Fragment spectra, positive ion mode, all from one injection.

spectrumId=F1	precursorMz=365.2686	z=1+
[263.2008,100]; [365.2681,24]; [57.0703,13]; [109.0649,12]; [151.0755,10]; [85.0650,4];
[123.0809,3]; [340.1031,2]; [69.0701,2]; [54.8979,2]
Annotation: The ion is C22H37O4+. (p = 0.95). Elutes at 19.6 min.
Fragment ions: m/z 365.2681 precursor; m/z 263.2008 C17H27O2+; m/z 151.0755 C9H11O2+; m/z 109.0649 C7H9O+; m/z 85.0650 C5H9O+; m/z 57.0703 C4H9+

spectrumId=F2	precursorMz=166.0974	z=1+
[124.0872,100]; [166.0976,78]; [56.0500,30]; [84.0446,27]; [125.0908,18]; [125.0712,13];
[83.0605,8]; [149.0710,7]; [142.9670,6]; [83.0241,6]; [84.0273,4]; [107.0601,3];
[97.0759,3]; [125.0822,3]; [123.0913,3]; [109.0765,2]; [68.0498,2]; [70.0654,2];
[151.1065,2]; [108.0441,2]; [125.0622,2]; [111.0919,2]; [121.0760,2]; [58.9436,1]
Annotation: The ion is C8H12N3O+. (p = 0.96). Elutes at 21.5 min.
Fragment ions: m/z 166.0976 precursor; m/z 149.0710 C8H9N2O+; m/z 125.0712 C6H9N2O+; m/z 124.0872 C6H10N3+; m/z 84.0446 C4H6NO+; m/z 83.0605 C4H7N2+; m/z 83.0241 C3H3N2O+; m/z 56.0500 C3H6N+

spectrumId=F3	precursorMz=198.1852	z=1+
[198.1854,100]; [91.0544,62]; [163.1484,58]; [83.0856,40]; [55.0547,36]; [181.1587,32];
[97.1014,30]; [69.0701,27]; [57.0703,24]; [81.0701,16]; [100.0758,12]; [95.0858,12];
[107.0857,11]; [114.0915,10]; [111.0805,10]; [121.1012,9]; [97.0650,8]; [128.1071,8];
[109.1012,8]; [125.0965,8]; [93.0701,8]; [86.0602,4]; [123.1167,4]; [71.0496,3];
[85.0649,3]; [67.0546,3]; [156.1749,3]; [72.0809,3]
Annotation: The ion is C12H24NO+. (p = 1.00). Elutes at 20.3 min.
Chance of each structure for C12H25NO2 [M+H-H2O]+: 3-hydroxydodecanamide, CCCCCCCCCC(O)CC(N)=O (0.07); CCCCCCC(O)CCCCC(N)=O (in silico) (0.03); none of these (0.90)
Fragment ions: m/z 198.1854 precursor; m/z 181.1587 C12H21O+; m/z 163.1484 C12H19+; m/z 156.1749 C10H22N+; m/z 128.1071 C7H14NO+; m/z 125.0965 C8H13O+; m/z 123.1167 C9H15+; m/z 121.1012 C9H13+; m/z 114.0915 C6H12NO+; m/z 111.0805 C7H11O+; m/z 109.1012 C8H13+; m/z 107.0857 C8H11+; m/z 100.0758 C5H10NO+; m/z 97.1014 C7H13+; m/z 97.0650 C6H9O+; m/z 95.0858 C7H11+; m/z 93.0701 C7H9+; m/z 91.0544 C7H7+; m/z 86.0602 C4H8NO+; m/z 85.0649 C5H9O+; m/z 83.0856 C6H11+; m/z 81.0701 C6H9+; m/z 72.0809 C4H10N+; m/z 71.0496 C4H7O+; m/z 69.0701 C5H9+; m/z 67.0546 C5H7+; m/z 57.0703 C4H9+; m/z 55.0547 C4H7+

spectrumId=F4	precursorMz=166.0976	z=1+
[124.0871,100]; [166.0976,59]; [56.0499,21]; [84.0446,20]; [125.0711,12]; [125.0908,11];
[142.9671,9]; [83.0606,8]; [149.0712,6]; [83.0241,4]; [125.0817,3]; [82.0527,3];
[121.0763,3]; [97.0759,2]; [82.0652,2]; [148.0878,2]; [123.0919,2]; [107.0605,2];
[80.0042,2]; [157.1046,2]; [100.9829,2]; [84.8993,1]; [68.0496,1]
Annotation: Ion C8H12N3O+, likely [M+H]+ of C8H11N3O; structure open. (p = 0.84). Elutes at 20.9 min.
Chance of each structure for C8H11N3O [M+H]+: N-(2,5-dimethylpyrimidin-4-yl)acetamide, CC(=O)Nc1nc(C)ncc1C (in silico) (0.08); N-(4,6-dimethylpyrimidin-2-yl)acetamide, CC(=O)Nc1nc(C)cc(C)n1 (0.04); none of these (0.88)
Fragment ions: m/z 166.0976 precursor; m/z 149.0712 C8H9N2O+; m/z 125.0711 C6H9N2O+; m/z 124.0871 C6H10N3+; m/z 84.0446 C4H6NO+; m/z 83.0606 C4H7N2+; m/z 56.0499 C3H6N+

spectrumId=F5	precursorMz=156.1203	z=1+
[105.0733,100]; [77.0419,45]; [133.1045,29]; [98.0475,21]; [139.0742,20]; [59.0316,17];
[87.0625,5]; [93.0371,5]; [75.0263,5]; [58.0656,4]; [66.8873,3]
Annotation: Unassigned. Elutes at 20.8 min.

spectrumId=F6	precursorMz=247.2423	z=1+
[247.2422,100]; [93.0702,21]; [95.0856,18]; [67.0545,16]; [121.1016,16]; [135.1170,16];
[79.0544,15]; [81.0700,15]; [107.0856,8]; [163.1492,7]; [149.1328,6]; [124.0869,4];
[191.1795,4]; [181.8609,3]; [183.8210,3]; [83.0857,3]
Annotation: The ion is C18H31+. (p = 1.00). Elutes at 20.0 min.
Fragment ions: m/z 247.2422 precursor; m/z 191.1795 C14H23+; m/z 163.1492 C12H19+; m/z 149.1328 C11H17+; m/z 135.1170 C10H15+; m/z 121.1016 C9H13+; m/z 107.0856 C8H11+; m/z 95.0856 C7H11+; m/z 93.0702 C7H9+; m/z 83.0857 C6H11+; m/z 81.0700 C6H9+; m/z 79.0544 C6H7+; m/z 67.0545 C5H7+

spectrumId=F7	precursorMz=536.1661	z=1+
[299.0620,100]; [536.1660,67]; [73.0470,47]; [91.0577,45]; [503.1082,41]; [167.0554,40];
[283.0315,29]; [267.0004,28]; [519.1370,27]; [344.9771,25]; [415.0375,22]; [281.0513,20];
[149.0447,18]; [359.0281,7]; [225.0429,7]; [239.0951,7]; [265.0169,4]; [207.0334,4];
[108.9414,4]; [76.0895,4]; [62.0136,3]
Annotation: No confident match or formula. Elutes at 21.5 min.

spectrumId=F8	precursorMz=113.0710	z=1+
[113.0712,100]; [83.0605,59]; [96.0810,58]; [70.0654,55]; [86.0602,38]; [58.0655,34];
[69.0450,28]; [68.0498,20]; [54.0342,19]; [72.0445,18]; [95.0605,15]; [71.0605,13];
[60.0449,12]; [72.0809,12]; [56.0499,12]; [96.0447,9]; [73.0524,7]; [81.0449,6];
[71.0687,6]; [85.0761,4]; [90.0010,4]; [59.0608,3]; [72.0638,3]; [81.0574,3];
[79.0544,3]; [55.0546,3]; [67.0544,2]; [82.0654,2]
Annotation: The ion is C5H9N2O+. (p = 1.00). Elutes at 21.3 min.
Fragment ions: m/z 113.0712 precursor; m/z 96.0447 C5H6NO+; m/z 95.0605 C5H7N2+; m/z 86.0602 C4H8NO+; m/z 85.0761 C4H9N2+; m/z 83.0605 C4H7N2+; m/z 81.0449 C4H5N2+; m/z 72.0445 C3H6NO+; m/z 71.0605 C3H7N2+; m/z 70.0654 C4H8N+; m/z 69.0450 C3H5N2+; m/z 68.0498 C4H6N+; m/z 60.0449 C2H6NO+; m/z 59.0608 C2H7N2+; m/z 58.0655 C3H8N+; m/z 56.0499 C3H6N+; m/z 55.0546 C4H7+; m/z 54.0342 C3H4N+

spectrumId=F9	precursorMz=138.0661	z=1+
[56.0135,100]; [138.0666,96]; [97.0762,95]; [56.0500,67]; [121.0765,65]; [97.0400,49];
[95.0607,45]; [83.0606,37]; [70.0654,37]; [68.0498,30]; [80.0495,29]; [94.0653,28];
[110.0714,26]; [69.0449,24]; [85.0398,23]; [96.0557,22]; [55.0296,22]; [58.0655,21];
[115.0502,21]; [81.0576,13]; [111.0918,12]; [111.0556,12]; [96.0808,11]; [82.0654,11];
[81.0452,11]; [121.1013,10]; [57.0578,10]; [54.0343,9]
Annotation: The ion is C6H8N3O+. (p = 1.00). Elutes at 20.7 min.
Fragment ions: m/z 138.0666 precursor; m/z 111.0556 C5H7N2O+; m/z 110.0714 C5H8N3+; m/z 97.0400 C4H5N2O+; m/z 96.0557 C4H6N3+; m/z 95.0607 C5H7N2+; m/z 85.0398 C3H5N2O+; m/z 83.0606 C4H7N2+; m/z 82.0654 C5H8N+; m/z 81.0452 C4H5N2+; m/z 80.0495 C5H6N+; m/z 70.0654 C4H8N+; m/z 69.0449 C3H5N2+; m/z 68.0498 C4H6N+; m/z 56.0500 C3H6N+; m/z 56.0135 C2H2NO+; m/z 55.0296 C2H3N2+; m/z 54.0343 C3H4N+

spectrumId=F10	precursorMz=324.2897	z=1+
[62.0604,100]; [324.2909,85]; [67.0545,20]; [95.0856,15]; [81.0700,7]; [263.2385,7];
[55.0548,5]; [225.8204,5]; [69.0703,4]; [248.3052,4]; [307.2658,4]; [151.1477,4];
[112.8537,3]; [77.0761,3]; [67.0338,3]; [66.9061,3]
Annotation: Level 3: NAE 18:2 | C20H37NO2 | [M+H]+. Elutes at 19.0 min.
Fragment ions: m/z 324.2909 precursor; m/z 95.0856 C7H11+; m/z 81.0700 C6H9+; m/z 69.0703 C5H9+; m/z 67.0545 C5H7+; m/z 62.0604 C2H8NO+; m/z 55.0548 C4H7+

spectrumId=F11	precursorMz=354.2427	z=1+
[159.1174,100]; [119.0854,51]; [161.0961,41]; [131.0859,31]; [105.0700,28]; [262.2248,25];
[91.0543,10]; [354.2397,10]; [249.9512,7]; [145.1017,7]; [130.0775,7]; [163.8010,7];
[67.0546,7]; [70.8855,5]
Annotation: Ion C23H32NO2+, likely [M+NH4]+ of C23H28O2; structure open. (p = 0.71). Elutes at 19.0 min.
Fragment ions: m/z 354.2397 precursor; m/z 161.0961 C11H13O+; m/z 159.1174 C12H15+; m/z 145.1017 C11H13+; m/z 131.0859 C10H11+; m/z 119.0854 C9H11+; m/z 105.0700 C8H9+; m/z 91.0543 C7H7+; m/z 67.0546 C5H7+

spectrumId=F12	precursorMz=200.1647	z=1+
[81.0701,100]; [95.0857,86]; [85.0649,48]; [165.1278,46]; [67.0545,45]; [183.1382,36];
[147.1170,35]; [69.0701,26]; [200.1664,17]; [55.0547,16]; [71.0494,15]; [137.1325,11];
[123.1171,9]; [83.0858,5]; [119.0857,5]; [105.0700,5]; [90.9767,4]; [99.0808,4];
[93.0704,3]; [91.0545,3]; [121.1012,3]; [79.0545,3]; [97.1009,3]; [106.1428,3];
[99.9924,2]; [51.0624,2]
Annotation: The ion is C11H22NO2+. (p = 0.98). Elutes at 19.6 min.
Fragment ions: m/z 200.1664 precursor; m/z 183.1382 C11H19O2+; m/z 165.1278 C11H17O+; m/z 147.1170 C11H15+; m/z 137.1325 C10H17+; m/z 123.1171 C9H15+; m/z 119.0857 C9H11+; m/z 105.0700 C8H9+; m/z 95.0857 C7H11+; m/z 85.0649 C5H9O+; m/z 83.0858 C6H11+; m/z 81.0701 C6H9+; m/z 71.0494 C4H7O+; m/z 69.0701 C5H9+; m/z 67.0545 C5H7+; m/z 55.0547 C4H7+

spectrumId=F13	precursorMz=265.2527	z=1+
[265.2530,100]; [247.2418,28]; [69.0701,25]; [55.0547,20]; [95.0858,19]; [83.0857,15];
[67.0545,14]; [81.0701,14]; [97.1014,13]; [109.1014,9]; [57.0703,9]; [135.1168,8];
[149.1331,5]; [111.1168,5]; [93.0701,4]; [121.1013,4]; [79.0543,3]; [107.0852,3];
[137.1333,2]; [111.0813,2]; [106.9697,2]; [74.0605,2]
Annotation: Lipid FA 18:1 (C18H34O2, [M+H-H2O]+), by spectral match. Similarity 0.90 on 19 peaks. Elutes at 20.0 min.
Fragment ions: m/z 265.2530 precursor; m/z 247.2418 C18H31+; m/z 149.1331 C11H17+; m/z 137.1333 C10H17+; m/z 135.1168 C10H15+; m/z 121.1013 C9H13+; m/z 111.1168 C8H15+; m/z 111.0813 C7H11O+; m/z 109.1014 C8H13+; m/z 107.0852 C8H11+; m/z 97.1014 C7H13+; m/z 95.0858 C7H11+; m/z 93.0701 C7H9+; m/z 83.0857 C6H11+; m/z 81.0701 C6H9+; m/z 79.0543 C6H7+; m/z 69.0701 C5H9+; m/z 67.0545 C5H7+; m/z 57.0703 C4H9+; m/z 55.0547 C4H7+

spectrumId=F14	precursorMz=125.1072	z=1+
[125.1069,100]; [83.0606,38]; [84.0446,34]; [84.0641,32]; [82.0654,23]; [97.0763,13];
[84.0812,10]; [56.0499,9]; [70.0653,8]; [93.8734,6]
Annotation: The ion is C7H13N2+. (p = 0.97). Elutes at 20.6 min.
Fragment ions: m/z 125.1069 precursor; m/z 97.0763 C5H9N2+; m/z 84.0812 C5H10N+; m/z 83.0606 C4H7N2+; m/z 82.0654 C5H8N+; m/z 70.0653 C4H8N+; m/z 56.0499 C3H6N+

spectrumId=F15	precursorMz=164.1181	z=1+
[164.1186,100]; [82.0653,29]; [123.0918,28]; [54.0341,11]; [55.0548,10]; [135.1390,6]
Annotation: The ion is C9H14N3+. (p = 1.00). Elutes at 21.3 min.
Fragment ions: m/z 164.1186 precursor; m/z 123.0918 C7H11N2+; m/z 82.0653 C5H8N+; m/z 55.0548 C4H7+; m/z 54.0341 C3H4N+

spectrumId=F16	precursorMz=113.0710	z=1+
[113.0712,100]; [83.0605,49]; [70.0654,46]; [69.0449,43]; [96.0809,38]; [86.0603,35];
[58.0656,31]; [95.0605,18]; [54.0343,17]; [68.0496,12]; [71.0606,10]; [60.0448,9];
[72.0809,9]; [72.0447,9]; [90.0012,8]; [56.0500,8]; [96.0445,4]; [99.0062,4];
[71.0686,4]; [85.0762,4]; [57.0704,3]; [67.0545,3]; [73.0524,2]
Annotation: The ion is C5H9N2O+. (p = 1.00). Elutes at 19.9 min.
Fragment ions: m/z 113.0712 precursor; m/z 96.0445 C5H6NO+; m/z 95.0605 C5H7N2+; m/z 86.0603 C4H8NO+; m/z 85.0762 C4H9N2+; m/z 83.0605 C4H7N2+; m/z 72.0447 C3H6NO+; m/z 71.0606 C3H7N2+; m/z 70.0654 C4H8N+; m/z 69.0449 C3H5N2+; m/z 68.0496 C4H6N+; m/z 60.0448 C2H6NO+; m/z 58.0656 C3H8N+; m/z 57.0704 C4H9+; m/z 56.0500 C3H6N+; m/z 54.0343 C3H4N+

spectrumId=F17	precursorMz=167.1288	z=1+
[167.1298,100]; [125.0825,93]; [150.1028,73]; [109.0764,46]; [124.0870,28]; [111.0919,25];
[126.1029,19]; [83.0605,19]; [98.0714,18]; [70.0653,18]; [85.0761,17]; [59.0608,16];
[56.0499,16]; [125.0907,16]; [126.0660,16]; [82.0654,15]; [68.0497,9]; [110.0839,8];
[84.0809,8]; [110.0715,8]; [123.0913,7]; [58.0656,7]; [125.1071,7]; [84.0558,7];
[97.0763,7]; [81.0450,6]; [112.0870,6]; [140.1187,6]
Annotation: The ion is C8H15N4+. (p = 1.00). Elutes at 21.9 min.
Fragment ions: m/z 167.1298 precursor; m/z 150.1028 C8H12N3+; m/z 140.1187 C7H14N3+; m/z 126.1029 C6H12N3+; m/z 125.1071 C7H13N2+; m/z 125.0825 C5H9N4+; m/z 124.0870 C6H10N3+; m/z 123.0913 C7H11N2+; m/z 112.0870 C5H10N3+; m/z 111.0919 C6H11N2+; m/z 110.0715 C5H8N3+; m/z 109.0764 C6H9N2+; m/z 98.0714 C4H8N3+; m/z 97.0763 C5H9N2+; m/z 85.0761 C4H9N2+; m/z 84.0809 C5H10N+; m/z 84.0558 C3H6N3+; m/z 83.0605 C4H7N2+; m/z 82.0654 C5H8N+; m/z 81.0450 C4H5N2+; m/z 70.0653 C4H8N+; m/z 68.0497 C4H6N+; m/z 59.0608 C2H7N2+; m/z 58.0656 C3H8N+; m/z 56.0499 C3H6N+

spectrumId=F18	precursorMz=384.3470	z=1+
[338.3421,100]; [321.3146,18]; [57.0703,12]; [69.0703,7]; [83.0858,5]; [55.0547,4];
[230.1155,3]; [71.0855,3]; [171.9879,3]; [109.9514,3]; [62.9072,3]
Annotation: Ion C23H46NO3+, likely [M+H]+ of C23H45NO3; structure open. (p = 0.99). Elutes at 20.8 min.
Fragment ions: m/z 338.3421 C22H44NO+; m/z 83.0858 C6H11+; m/z 69.0703 C5H9+; m/z 57.0703 C4H9+; m/z 55.0547 C4H7+

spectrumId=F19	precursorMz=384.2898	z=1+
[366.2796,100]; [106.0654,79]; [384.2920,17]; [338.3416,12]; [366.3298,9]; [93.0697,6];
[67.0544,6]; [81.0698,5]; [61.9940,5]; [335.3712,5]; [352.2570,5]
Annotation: The ion is C25H38NO2+. (p = 0.99). Elutes at 19.4 min.
Chance of each structure for C25H37NO2 [M+H]+: CCCCCC(O)C=CC1C(O)CC2C=C(CCCCc3ccccn3)CC21 (0.17); CCC=CCC=CCC=CCCCCCCCC(=O)Nc1ccc(CO)cc1 (in silico) (0.09); none of these (0.74)
Fragment ions: m/z 384.2920 precursor; m/z 366.2796 C25H36NO+; m/z 106.0654 C7H8N+; m/z 93.0697 C7H9+; m/z 81.0698 C6H9+; m/z 67.0544 C5H7+

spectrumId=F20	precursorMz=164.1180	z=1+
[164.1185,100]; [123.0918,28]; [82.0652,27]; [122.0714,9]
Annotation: The ion is C9H14N3+. (p = 0.99). Elutes at 20.6 min.
Fragment ions: m/z 164.1185 precursor; m/z 123.0918 C7H11N2+; m/z 122.0714 C6H8N3+; m/z 82.0652 C5H8N+

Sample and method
Source: Camellia sinensis
Mass spectrometer: Thermo Q-Exactive Focus
Study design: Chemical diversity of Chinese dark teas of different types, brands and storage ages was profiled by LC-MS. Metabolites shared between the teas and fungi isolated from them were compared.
Run details: time: 2 years storage; treatment: Tian-jian tea; material: dark tea leaves; factory: China Tea (Hunan) Anhua 1st Factory Co. Ltd
Dataset: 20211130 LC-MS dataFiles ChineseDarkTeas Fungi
Keywords: Chinese dark teas, fungi
